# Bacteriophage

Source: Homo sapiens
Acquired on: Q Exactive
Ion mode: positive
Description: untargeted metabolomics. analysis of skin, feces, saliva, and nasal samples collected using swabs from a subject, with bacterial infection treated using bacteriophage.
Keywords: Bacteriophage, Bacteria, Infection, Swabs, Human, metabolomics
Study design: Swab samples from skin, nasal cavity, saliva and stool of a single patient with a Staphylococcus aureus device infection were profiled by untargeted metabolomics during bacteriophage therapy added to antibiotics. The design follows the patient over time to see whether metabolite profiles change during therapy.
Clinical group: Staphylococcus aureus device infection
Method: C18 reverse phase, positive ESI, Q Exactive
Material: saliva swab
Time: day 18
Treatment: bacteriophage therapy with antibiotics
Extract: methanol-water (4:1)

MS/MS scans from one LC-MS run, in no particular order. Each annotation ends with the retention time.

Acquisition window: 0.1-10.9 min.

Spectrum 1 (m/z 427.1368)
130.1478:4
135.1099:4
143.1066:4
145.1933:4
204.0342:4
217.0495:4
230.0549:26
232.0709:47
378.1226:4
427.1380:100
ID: Ion C21H24NaO8+, likely [M+Na]+ of C21H24O8; structure open. Confidence 0.93. Elutes at 3.2 min.
Chance of each structure for C21H24O8 [M+Na]+: armaosigenin, COc1cc(C(O)C(CO)Oc2c(OC)cc(C=CC=O)cc2OC)ccc1O 6%; COC(=O)C=Cc1ccc(OC(CO)C(O)c2ccc(O)c(OC)c2)c(OC)c1 4%; something else 90%
Peak formulas, by exact mass: 143.1066 C8H15O2+; 217.0495 C12H9O4+; 230.0549 C11H11NaO4+•; 232.0709 C11H13NaO4+•; 427.1380 precursor

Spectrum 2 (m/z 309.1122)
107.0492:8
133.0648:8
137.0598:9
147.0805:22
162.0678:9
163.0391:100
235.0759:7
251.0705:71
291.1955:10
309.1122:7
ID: Ion C19H17O4+, likely [M+H]+ of C19H16O4; structure open. Confidence 0.94. Elutes at 4.4 min.
Peak formulas, by exact mass: 107.0492 C7H7O+; 133.0648 C9H9O+; 137.0598 C8H9O2+; 147.0805 C10H11O+; 163.0391 C9H7O3+; 235.0759 C16H11O2+; 251.0705 C16H11O3+; 309.1122 precursor

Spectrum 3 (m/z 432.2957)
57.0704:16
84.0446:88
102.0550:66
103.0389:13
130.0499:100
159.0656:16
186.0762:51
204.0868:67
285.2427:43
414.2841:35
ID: Ion C22H42NO7+, likely [M+H]+ of C22H41NO7; structure open. Confidence 0.99. Elutes at 5.1 min.
Peak formulas, by exact mass: 57.0704 C4H9+; 84.0446 C4H6NO+; 102.0550 C4H8NO2+; 103.0389 C4H7O3+; 130.0499 C5H8NO3+; 159.0656 C7H11O4+; 186.0762 C8H12NO4+; 204.0868 C8H14NO5+; 285.2427 C17H33O3+; 414.2841 C22H40NO6+

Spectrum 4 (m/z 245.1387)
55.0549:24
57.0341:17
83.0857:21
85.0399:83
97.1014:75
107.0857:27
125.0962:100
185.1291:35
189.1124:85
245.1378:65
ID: Composition C12H21O5+; not identified further. Confidence 1.00. Elutes at 2.8 min.
Peak formulas, by exact mass: 55.0549 C4H7+; 57.0341 C3H5O+; 83.0857 C6H11+; 97.1014 C7H13+; 107.0857 C8H11+; 125.0962 C8H13O+; 189.1124 C9H17O4+; 245.1378 precursor

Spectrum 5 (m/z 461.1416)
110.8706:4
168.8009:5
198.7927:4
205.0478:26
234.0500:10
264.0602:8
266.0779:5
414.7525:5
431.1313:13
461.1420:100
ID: Ion C21H26NaO10+, likely [M+Na]+ of C21H26O10; structure open. Confidence 0.93. Elutes at 2.3 min.
Peak formulas, by exact mass: 205.0478 C9H10NaO4+; 234.0500 C10H11NaO5+•; 264.0602 C11H13NaO6+•; 266.0779 C13H14O6+•; 431.1313 C20H24NaO9+; 461.1420 precursor

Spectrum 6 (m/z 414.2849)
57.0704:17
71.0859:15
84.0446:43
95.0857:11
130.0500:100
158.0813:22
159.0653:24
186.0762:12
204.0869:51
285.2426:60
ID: Composition C22H40NO6+; not identified further. Confidence 0.98. Elutes at 5.0 min.
Peak formulas, by exact mass: 57.0704 C4H9+; 71.0859 C5H11+; 84.0446 C4H6NO+; 95.0857 C7H11+; 130.0500 C5H8NO3+; 158.0813 C7H12NO3+; 159.0653 C7H11O4+; 186.0762 C8H12NO4+; 204.0869 C8H14NO5+; 285.2426 C17H33O3+

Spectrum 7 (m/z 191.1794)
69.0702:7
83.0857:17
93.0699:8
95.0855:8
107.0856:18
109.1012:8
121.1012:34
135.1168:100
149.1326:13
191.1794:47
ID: Composition C14H23+; not identified further. Confidence 1.00. Elutes at 4.5 min.
Peak formulas, by exact mass: 69.0702 C5H9+; 83.0857 C6H11+; 93.0699 C7H9+; 95.0855 C7H11+; 107.0856 C8H11+; 109.1012 C8H13+; 121.1012 C9H13+; 135.1168 C10H15+; 149.1326 C11H17+; 191.1794 precursor

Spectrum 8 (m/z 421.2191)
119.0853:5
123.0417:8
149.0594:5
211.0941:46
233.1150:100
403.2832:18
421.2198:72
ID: Ion C21H34NaO7+, likely [M+Na]+ of C21H34O7; structure open. Confidence 0.93. Elutes at 4.2 min.
Peak formulas, by exact mass: 119.0853 C9H11+; 123.0417 C5H8NaO2+; 149.0594 C9H9O2+; 211.0941 C9H16NaO4+; 233.1150 C12H18NaO3+; 421.2198 precursor

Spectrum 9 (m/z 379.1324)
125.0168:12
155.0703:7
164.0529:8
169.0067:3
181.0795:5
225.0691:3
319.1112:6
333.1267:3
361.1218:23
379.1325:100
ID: Ion C18H23N2O5S+, likely [M+H]+ of C18H22N2O5S; structure open. Confidence 0.80. Elutes at 3.9 min.
Peak formulas, by exact mass: 125.0168 C5H5N2S+; 155.0703 C8H11O3+; 164.0529 C9H10NS+; 169.0067 C6H5N2O2S+; 181.0795 C9H13N2S+; 225.0691 C10H13N2O2S+; 319.1112 C16H19N2O3S+; 333.1267 C17H21N2O3S+; 361.1218 C18H21N2O4S+; 379.1325 precursor

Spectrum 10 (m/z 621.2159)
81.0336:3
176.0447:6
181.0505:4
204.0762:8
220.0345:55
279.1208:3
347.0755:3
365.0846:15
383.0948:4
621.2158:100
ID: Ion C28H38NaO14+, likely [M+Na]+ of C28H38O14; structure open. Confidence 0.98. Elutes at 2.9 min.
Peak formulas, by exact mass: 81.0336 C5H5O+; 176.0447 C8H9NaO3+•; 181.0505 C9H9O4+; 204.0762 C10H13NaO3+•; 220.0345 C9H9NaO5+•; 279.1208 C13H20NaO5+; 347.0755 C17H15O8+; 365.0846 C15H18NaO9+; 383.0948 C15H20NaO10+; 621.2158 precursor

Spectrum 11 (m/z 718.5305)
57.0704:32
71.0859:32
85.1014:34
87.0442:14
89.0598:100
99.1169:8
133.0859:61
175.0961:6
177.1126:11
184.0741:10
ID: Ion C35H76NO13+, likely [M+NH4]+ of C35H72O13; structure open. Confidence 0.97. Elutes at 5.4 min.
Chance of each structure for C35H72O13 [M+NH4]+: CCCCCCCCCCCOCCOCCOCCOCCOCCOCCOCCOCCOCCOCCOCCOCCO 48%; something else 52%
Peak formulas, by exact mass: 57.0704 C4H9+; 71.0859 C5H11+; 85.1014 C6H13+; 87.0442 C4H7O2+; 89.0598 C4H9O2+; 99.1169 C7H15+; 133.0859 C6H13O3+; 175.0961 C8H15O4+; 177.1126 C8H17O4+; 184.0741 C9H12O4+•

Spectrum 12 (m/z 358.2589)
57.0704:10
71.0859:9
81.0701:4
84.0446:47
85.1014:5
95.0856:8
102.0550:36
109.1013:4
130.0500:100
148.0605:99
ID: C19H35NO5, [M+H]+, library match (level 2). SMILES CCCCCCCCCCCCCC(=O)NC(CCC(=O)O)C(=O)O Branching and double-bond position are not determined by this spectrum. Elutes at 5.2 min.
Peak formulas, by exact mass: 81.0701 C6H9+; 84.0446 C4H6NO+; 85.1014 C6H13+; 95.0856 C7H11+; 102.0550 C4H8NO2+; 109.1013 C8H13+; 130.0500 C5H8NO3+; 148.0605 C5H10NO4+

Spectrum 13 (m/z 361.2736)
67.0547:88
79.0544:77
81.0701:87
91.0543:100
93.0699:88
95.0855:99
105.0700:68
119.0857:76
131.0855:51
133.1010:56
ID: Composition C23H37O3+; not identified further. Confidence 1.00. Elutes at 5.0 min.
Peak formulas, by exact mass: 67.0547 C5H7+; 79.0544 C6H7+; 81.0701 C6H9+; 91.0543 C7H7+; 93.0699 C7H9+; 95.0855 C7H11+; 105.0700 C8H9+; 119.0857 C9H11+; 131.0855 C10H11+; 133.1010 C10H13+

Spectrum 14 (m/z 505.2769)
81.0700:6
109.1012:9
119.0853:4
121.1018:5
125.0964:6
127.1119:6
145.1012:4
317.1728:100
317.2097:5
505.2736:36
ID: Ion C26H42NaO8+, likely [M+Na]+ of C26H42O8; structure open. Confidence 0.91. Elutes at 4.6 min.
Peak formulas, by exact mass: 81.0700 C6H9+; 109.1012 C8H13+; 119.0853 C9H11+; 121.1018 C9H13+; 125.0964 C8H13O+; 127.1119 C8H15O+; 145.1012 C11H13+; 317.1728 C17H26NaO4+; 317.2097 C18H30NaO3+; 505.2736 precursor

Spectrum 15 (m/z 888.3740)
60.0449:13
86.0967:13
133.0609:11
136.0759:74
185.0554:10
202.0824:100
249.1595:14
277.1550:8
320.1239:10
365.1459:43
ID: Ion C39H54N9O15+, likely [M+H]+ of C39H53N9O15; structure open. Confidence 0.91. Elutes at 2.4 min.
Peak formulas, by exact mass: 60.0449 C2H6NO+; 86.0967 C5H12N+; 133.0609 C4H9N2O3+; 136.0759 C8H10NO+; 185.0554 C7H9N2O4+; 202.0824 C7H12N3O4+; 249.1595 C14H21N2O2+; 277.1550 C15H21N2O3+; 320.1239 C15H18N3O5+; 365.1459 C16H21N4O6+

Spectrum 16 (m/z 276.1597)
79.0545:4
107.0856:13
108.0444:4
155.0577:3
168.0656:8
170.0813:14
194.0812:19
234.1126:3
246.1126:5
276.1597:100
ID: Composition C16H22NO3+; not identified further. Confidence 0.90. Elutes at 3.2 min.
Peak formulas, by exact mass: 79.0545 C6H7+; 107.0856 C8H11+; 108.0444 C6H6NO+; 155.0577 C7H9NO3+•; 168.0656 C8H10NO3+; 170.0813 C8H12NO3+; 194.0812 C10H12NO3+; 234.1126 C13H16NO3+; 246.1126 C14H16NO3+; 276.1597 precursor

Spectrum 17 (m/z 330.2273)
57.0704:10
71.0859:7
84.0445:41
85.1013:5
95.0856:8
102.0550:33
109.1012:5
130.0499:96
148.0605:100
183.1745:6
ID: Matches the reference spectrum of glutamate dodecanoic acid. Formula C17H31NO5, ion [M+H]+, structure CCCCCCCCCCCC(=O)NC(CCC(=O)O)C(=O)O. Branching and double-bond position are not determined by this spectrum. Elutes at 4.7 min.
Peak formulas, by exact mass: 57.0704 C4H9+; 71.0859 C5H11+; 84.0445 C4H6NO+; 85.1013 C6H13+; 95.0856 C7H11+; 102.0550 C4H8NO2+; 109.1012 C8H13+; 130.0499 C5H8NO3+; 148.0605 C5H10NO4+; 183.1745 C12H23O+

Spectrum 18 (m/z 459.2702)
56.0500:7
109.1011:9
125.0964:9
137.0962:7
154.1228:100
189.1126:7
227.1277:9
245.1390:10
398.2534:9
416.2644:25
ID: Ion C22H39N2O8+, likely [M+H]+ of C22H38N2O8; structure open. Confidence 0.91. Elutes at 3.6 min.
Peak formulas, by exact mass: 56.0500 C3H6N+; 109.1011 C8H13+; 125.0964 C8H13O+; 137.0962 C9H13O+; 154.1228 C9H16NO+; 189.1126 C9H17O4+; 227.1277 C12H19O4+; 245.1390 C12H21O5+; 398.2534 C21H36NO6+; 416.2644 C21H38NO7+

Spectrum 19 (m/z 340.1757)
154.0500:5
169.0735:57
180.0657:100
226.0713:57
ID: Ion C17H26NO6+, likely [M+H]+ of C17H25NO6; structure open. Confidence 0.92. Elutes at 3.1 min.
Peak formulas, by exact mass: 154.0500 C7H8NO3+; 169.0735 C8H11NO3+•; 180.0657 C9H10NO3+; 226.0713 C10H12NO5+

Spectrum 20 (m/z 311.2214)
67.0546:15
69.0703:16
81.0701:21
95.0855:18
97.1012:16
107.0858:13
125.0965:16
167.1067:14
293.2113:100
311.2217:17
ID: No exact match. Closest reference: FA 18:3;O ([M+H]+ 295.2268), shifted by +15.9949 (+O). Likely C18H30O4, observed as [M+H]+. Treat the relationship as a lead only. Elutes at 5.0 min.
Peak formulas, by exact mass: 67.0546 C5H7+; 69.0703 C5H9+; 81.0701 C6H9+; 95.0855 C7H11+; 97.1012 C7H13+; 107.0858 C8H11+; 125.0965 C8H13O+; 167.1067 C10H15O2+; 293.2113 C18H29O3+; 311.2217 precursor

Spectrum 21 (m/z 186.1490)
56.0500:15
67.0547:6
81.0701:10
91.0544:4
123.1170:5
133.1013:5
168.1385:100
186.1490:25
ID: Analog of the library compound (NCC1(CC(=O)O)CC2CCC2C1); mass difference +2.0157, +H2. Formula C10H19NO2, [M+H]+. The scaffold is a hypothesis. Elutes at 2.8 min.
Peak formulas, by exact mass: 67.0547 C5H7+; 81.0701 C6H9+; 91.0544 C7H7+; 123.1170 C9H15+; 133.1013 C10H13+; 168.1385 C10H18NO+; 186.1490 precursor

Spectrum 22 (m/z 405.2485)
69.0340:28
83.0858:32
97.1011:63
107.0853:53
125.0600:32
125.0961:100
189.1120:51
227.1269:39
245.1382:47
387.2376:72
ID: Best ion formula, uncertain: C20H37O8+. Confidence 0.88. Elutes at 3.9 min.
Peak formulas, by exact mass: 69.0340 C4H5O+; 83.0858 C6H11+; 97.1011 C7H13+; 107.0853 C8H11+; 125.0600 C7H9O2+; 125.0961 C8H13O+; 189.1120 C9H17O4+; 245.1382 C12H21O5+; 387.2376 C20H35O7+

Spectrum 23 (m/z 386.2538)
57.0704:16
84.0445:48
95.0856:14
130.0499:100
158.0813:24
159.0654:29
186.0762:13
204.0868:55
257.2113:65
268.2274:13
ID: Composition C20H36NO6+; not identified further. Class: Carboxylic acids and derivatives. Confidence 0.99. Elutes at 4.5 min.
Peak formulas, by exact mass: 57.0704 C4H9+; 84.0445 C4H6NO+; 95.0856 C7H11+; 130.0499 C5H8NO3+; 158.0813 C7H12NO3+; 159.0654 C7H11O4+; 186.0762 C8H12NO4+; 204.0868 C8H14NO5+; 257.2113 C15H29O3+; 268.2274 C16H30NO2+

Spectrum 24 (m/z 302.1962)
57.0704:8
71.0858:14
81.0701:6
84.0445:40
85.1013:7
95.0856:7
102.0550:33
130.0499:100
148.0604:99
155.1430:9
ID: Level 2: Glu-C10:0 | C15H27NO5 | [M+H]+ | CCCCCCCCCC(=O)NC(CCC(=O)O)C(=O)O. Elutes at 4.2 min.
Peak formulas, by exact mass: 57.0704 C4H9+ (piece *CCCC); 71.0858 C5H11+ (piece *CCCCC); 81.0701 C6H9+; 84.0445 C4H6NO+; 85.1013 C6H13+ (piece *CCCCCC); 95.0856 C7H11+; 102.0550 C4H8NO2+; 130.0499 C5H8NO3+; 148.0604 C5H10NO4+ (piece *NC(CCC(=O)O)C(=O)O); 155.1430 C10H19O+ (piece *C(=O)CCCCCCCCC)

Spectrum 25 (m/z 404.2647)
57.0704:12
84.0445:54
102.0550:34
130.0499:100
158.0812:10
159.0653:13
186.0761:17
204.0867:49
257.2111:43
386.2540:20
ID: Ion C20H38NO7+, likely [M+H]+ of C20H37NO7; structure open. Confidence 0.99. Elutes at 4.5 min.
Peak formulas, by exact mass: 57.0704 C4H9+; 84.0445 C4H6NO+; 102.0550 C4H8NO2+; 130.0499 C5H8NO3+; 158.0812 C7H12NO3+; 159.0653 C7H11O4+; 186.0761 C8H12NO4+; 204.0867 C8H14NO5+; 257.2111 C15H29O3+; 386.2540 C20H36NO6+

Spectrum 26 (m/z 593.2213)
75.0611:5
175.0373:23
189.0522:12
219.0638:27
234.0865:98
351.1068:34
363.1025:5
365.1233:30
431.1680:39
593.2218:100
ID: Ion C27H38NaO13+, likely [M+Na]+ of C27H38O13; structure open. Class: Lignan glycosides. Confidence 0.98. Elutes at 2.6 min.
Chance of each structure for C27H38O13 [M+Na]+: COc1cc(C(O)C(CO)Oc2c(OC)cc(CCCO)cc2OC)ccc1OC1OC(CO)C(O)C(O)C1O 43%; something else 57%
Peak formulas, by exact mass: 175.0373 C8H8NaO3+; 189.0522 C9H10NaO3+; 219.0638 C10H12NaO4+; 234.0865 C11H15NaO4+•; 351.1068 C17H19O8+; 365.1233 C18H21O8+; 431.1680 C21H28NaO8+; 593.2218 precursor

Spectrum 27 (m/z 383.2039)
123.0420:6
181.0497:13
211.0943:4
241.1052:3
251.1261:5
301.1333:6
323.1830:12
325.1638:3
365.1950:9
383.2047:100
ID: Ion C18H32NaO7+, likely [M+Na]+ of C18H32O7; structure open. Confidence 0.98. Elutes at 2.7 min.
Chance of each structure for C18H32O7 [M+Na]+: CC(=O)C=CC(O)C(C)(O)C(O)C(O)C1(O)C(C)(C)CCCC1(C)O 13%; something else 87%
Peak formulas, by exact mass: 123.0420 C5H8NaO2+; 181.0497 C9H9O4+; 211.0943 C9H16NaO4+; 241.1052 C10H18NaO5+; 251.1261 C12H20NaO4+; 323.1830 C16H28NaO5+; 383.2047 precursor

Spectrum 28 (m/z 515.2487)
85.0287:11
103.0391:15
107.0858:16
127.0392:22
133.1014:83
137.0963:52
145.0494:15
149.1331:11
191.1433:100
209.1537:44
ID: Composition C25H39O11+; not identified further. Confidence 1.00. Elutes at 3.1 min.
Peak formulas, by exact mass: 85.0287 C4H5O2+; 103.0391 C4H7O3+; 107.0858 C8H11+; 127.0392 C6H7O3+; 133.1014 C10H13+; 137.0963 C9H13O+; 145.0494 C6H9O4+; 149.1331 C11H17+; 191.1433 C13H19O+; 209.1537 C13H21O2+

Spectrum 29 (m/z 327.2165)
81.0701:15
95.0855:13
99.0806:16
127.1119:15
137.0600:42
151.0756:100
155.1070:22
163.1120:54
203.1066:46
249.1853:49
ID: Composition C18H31O5+; not identified further. Confidence 0.91. Elutes at 3.7 min.
Peak formulas, by exact mass: 81.0701 C6H9+; 95.0855 C7H11+; 99.0806 C6H11O+; 127.1119 C8H15O+; 137.0600 C8H9O2+; 151.0756 C9H11O2+; 155.1070 C9H15O2+; 163.1120 C11H15O+; 249.1853 C16H25O2+

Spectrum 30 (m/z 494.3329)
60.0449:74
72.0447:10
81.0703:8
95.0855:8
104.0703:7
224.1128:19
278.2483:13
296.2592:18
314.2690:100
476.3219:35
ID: Ion C24H48NO9+, likely [M+H]+ of C24H47NO9; structure open. Confidence 0.72. Elutes at 3.9 min.
Peak formulas, by exact mass: 60.0449 C2H6NO+; 72.0447 C3H6NO+; 81.0703 C6H9+; 95.0855 C7H11+; 104.0703 C4H10NO2+; 224.1128 C8H18NO6+; 296.2592 C18H34NO2+; 314.2690 C18H36NO3+; 476.3219 C24H46NO8+

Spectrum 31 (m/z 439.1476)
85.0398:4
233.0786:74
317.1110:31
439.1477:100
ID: Ion C21H24N2NaO7+, likely [M+Na]+ of C21H24N2O7; structure open. Class: Benzene and substituted derivatives. Confidence 0.96. Elutes at 4.1 min.
Peak formulas, by exact mass: 85.0398 C3H5N2O+; 233.0786 C11H14NaO4+; 317.1110 C14H18N2NaO5+; 439.1477 precursor

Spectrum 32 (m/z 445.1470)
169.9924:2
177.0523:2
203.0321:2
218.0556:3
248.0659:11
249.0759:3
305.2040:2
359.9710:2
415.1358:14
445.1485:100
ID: Ion C21H26NaO9+, likely [M+Na]+ of C21H26O9; structure open. Confidence 0.94. Elutes at 2.7 min.
Chance of each structure for C21H26O9 [M+Na]+: COc1cc(C(O)C(CO)Oc2c(OC)cc(C(=O)CCO)cc2OC)ccc1O 47%; something else 53%
Peak formulas, by exact mass: 177.0523 C8H10NaO3+; 203.0321 C9H8NaO4+; 218.0556 C10H11NaO4+•; 248.0659 C11H13NaO5+•; 249.0759 C13H13O5+; 415.1358 C20H24NaO8+; 445.1485 precursor

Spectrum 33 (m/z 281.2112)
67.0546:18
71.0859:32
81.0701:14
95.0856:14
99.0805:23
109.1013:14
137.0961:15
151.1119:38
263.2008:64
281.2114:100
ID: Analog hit: FA 18:3;O2 | [M+H-H2O]+ | delta -12.0000 | -C. Ion formula C17H29O3+. Treat the relationship as a lead only. Elutes at 4.8 min.
Peak formulas, by exact mass: 67.0546 C5H7+; 71.0859 C5H11+; 81.0701 C6H9+; 95.0856 C7H11+; 99.0805 C6H11O+; 109.1013 C8H13+; 137.0961 C9H13O+; 151.1119 C10H15O+; 263.2008 C17H27O2+; 281.2114 precursor

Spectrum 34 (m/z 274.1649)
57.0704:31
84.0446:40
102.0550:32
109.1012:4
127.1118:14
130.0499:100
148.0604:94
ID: C13H23NO5, seen as [M+H]+. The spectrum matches Glu-C8:0, CCCCCCCC(=O)NC(CCC(=O)O)C(=O)O (MSI level 2). Elutes at 3.5 min.
Peak formulas, by exact mass: 57.0704 C4H9+ (piece *CCCC); 84.0446 C4H6NO+; 102.0550 C4H8NO2+; 109.1012 C8H13+; 127.1118 C8H15O+ (piece *C(=O)CCCCCCC); 130.0499 C5H8NO3+; 148.0604 C5H10NO4+ (piece *NC(CCC(=O)O)C(=O)O)

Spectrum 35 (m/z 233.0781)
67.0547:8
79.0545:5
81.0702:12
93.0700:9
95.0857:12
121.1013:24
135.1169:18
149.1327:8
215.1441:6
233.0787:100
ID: Ion C11H14NaO4+, likely [M+Na]+ of C11H14O4; structure open. Confidence 0.92. Elutes at 5.0 min.
Peak formulas, by exact mass: 67.0547 C5H7+; 79.0545 C6H7+; 81.0702 C6H9+; 93.0700 C7H9+; 95.0857 C7H11+; 121.1013 C9H13+; 233.0787 precursor

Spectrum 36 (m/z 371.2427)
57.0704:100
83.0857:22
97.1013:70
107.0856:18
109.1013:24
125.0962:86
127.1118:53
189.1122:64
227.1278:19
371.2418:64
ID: Best ion formula, uncertain: C20H35O6+. Confidence 0.88. Elutes at 5.0 min.
Peak formulas, by exact mass: 57.0704 C4H9+; 83.0857 C6H11+; 97.1013 C7H13+; 107.0856 C8H11+; 109.1013 C8H13+; 125.0962 C8H13O+; 127.1118 C8H15O+; 189.1122 C9H17O4+; 227.1278 C12H19O4+; 371.2418 precursor
